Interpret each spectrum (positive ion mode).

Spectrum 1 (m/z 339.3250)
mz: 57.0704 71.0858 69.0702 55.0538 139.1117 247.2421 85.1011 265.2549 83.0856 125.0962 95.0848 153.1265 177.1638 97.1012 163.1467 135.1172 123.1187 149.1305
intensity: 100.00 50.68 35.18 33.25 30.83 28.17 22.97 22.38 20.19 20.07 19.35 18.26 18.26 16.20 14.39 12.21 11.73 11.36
Ion formula C22H43O2+; adduct and structure open. Likely class: Fatty Acyls. Retention 991 s.
Assigned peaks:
177.1638 C13H21+
163.1467 C12H19+
153.1265 C10H17O+
139.1117 C9H15O+
135.1172 C10H15+
125.0962 C8H13O+
97.1012 C7H13+
95.0848 C7H11+
85.1011 C6H13+
83.0856 C6H11+
71.0858 C5H11+
69.0702 C5H9+
57.0704 C4H9+
55.0538 C4H7+

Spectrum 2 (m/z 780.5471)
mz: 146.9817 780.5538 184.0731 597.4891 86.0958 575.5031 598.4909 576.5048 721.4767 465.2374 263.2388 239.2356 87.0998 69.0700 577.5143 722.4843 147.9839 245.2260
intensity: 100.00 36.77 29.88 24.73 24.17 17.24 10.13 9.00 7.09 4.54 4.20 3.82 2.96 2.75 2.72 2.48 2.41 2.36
Ion formula C42H80NNaO8P+; adduct and structure open. Likely class: Glycerophospholipids. Retention 972 s.
Assigned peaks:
780.5538 C42H80NNaO8P+ precursor
721.4767 C39H71NaO8P+
597.4891 C39H65O4+
465.2374 C23H39NaO6P+
146.9817 C2H5NaO4P+
86.0958 C5H12N+

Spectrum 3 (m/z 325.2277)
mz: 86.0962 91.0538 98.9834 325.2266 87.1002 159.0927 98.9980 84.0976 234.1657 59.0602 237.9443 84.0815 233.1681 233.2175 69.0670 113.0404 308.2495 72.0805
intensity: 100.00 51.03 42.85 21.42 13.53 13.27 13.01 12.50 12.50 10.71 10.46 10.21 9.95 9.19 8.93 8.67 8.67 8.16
Ion formula C21H29N2O+; adduct and structure open. Likely class: Carboxylic acids and derivatives. Retention 992 s.
Assigned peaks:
325.2266 C21H29N2O+ precursor
159.0927 C10H11N2+
91.0538 C7H7+
86.0962 C5H12N+
84.0815 C5H10N+
72.0805 C4H10N+
59.0602 C2H7N2+

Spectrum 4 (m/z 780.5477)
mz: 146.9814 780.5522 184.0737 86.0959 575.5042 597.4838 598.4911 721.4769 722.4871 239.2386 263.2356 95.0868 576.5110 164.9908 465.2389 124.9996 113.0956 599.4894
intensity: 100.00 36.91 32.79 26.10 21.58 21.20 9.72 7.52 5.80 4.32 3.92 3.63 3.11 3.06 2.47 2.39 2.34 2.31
Ion formula C42H80NNaO8P+; adduct and structure open. Likely class: Glycerophospholipids. Retention 971 s.
Assigned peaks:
780.5522 C42H80NNaO8P+ precursor
721.4769 C39H71NaO8P+
146.9814 C2H5NaO4P+
86.0959 C5H12N+

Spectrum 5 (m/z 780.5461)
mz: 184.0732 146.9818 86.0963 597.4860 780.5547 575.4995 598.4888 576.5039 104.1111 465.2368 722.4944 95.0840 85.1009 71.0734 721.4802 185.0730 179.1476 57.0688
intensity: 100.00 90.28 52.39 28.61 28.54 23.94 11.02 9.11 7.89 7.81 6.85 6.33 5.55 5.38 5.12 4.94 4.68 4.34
Ion formula C42H80NNaO8P+; adduct and structure open. Likely class: Glycerophospholipids. This ion alone may not settle the call. Retention 969 s.
Assigned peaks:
780.5547 C42H80NNaO8P+ precursor
721.4802 C39H71NaO8P+
465.2368 C23H39NaO6P+
146.9818 C2H5NaO4P+
86.0963 C5H12N+
85.1009 C6H13+
57.0688 C4H9+

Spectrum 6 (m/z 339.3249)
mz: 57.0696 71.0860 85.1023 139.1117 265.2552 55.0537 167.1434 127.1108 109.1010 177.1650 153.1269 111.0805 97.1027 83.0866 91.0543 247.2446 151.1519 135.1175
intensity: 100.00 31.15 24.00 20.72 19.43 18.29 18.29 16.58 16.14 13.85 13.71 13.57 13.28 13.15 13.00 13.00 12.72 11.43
C22H43O2+; most likely C22H42O2 as [M+H]+. No structure assigned. Retention 989 s.
Assigned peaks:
167.1434 C11H19O+
153.1269 C10H17O+
139.1117 C9H15O+
135.1175 C10H15+
127.1108 C8H15O+
111.0805 C7H11O+
109.1010 C8H13+
91.0543 C7H7+
85.1023 C6H13+
83.0866 C6H11+
71.0860 C5H11+
57.0696 C4H9+
55.0537 C4H7+

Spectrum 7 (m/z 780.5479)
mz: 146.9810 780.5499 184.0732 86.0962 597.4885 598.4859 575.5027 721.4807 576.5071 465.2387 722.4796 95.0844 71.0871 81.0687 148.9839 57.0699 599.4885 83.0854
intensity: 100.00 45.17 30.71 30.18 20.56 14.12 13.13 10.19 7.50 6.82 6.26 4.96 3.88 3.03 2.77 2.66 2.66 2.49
Ion formula C42H80NNaO8P+; adduct and structure open. Likely class: Glycerophospholipids. Retention 971 s.
Assigned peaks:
780.5499 C42H80NNaO8P+ precursor
721.4807 C39H71NaO8P+
465.2387 C23H39NaO6P+
146.9810 C2H5NaO4P+
95.0844 C7H11+
86.0962 C5H12N+

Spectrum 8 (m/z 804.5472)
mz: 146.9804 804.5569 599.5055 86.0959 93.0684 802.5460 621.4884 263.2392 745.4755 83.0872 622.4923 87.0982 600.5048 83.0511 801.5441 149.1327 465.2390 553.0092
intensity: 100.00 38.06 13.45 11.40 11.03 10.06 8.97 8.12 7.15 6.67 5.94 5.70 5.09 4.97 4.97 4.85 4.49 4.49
Lipid PC 36:4 (C44H80NO8P, [M+Na]+); chains and positions are not fixed. Retention 960 s.
Assigned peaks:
804.5569 C44H80NNaO8P+ precursor
745.4755 C41H71NaO8P+
600.5048 C33H72NNaO4P+
149.1327 C11H17+
146.9804 C2H5NaO4P+
86.0959 C5H12N+

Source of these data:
Organism: Nepenthes x ventrata
Acquired on: Bruker Daltonics maXis series
Study design: Leaf blades and pitcher tissue of the carnivorous hybrid Nepenthes x ventrata were compared by untargeted LC-MS metabolomics. Pitchers were either fed Drosophila melanogaster for 72 h or left unfed, and polar and non-polar extracts were analysed.
Time: 72 h
Treatment: untreated (no prey)
Extract: non-polar (MTBE)
Method: diluted 1:10 injection, positive mode
Material: pitcher tissue
Data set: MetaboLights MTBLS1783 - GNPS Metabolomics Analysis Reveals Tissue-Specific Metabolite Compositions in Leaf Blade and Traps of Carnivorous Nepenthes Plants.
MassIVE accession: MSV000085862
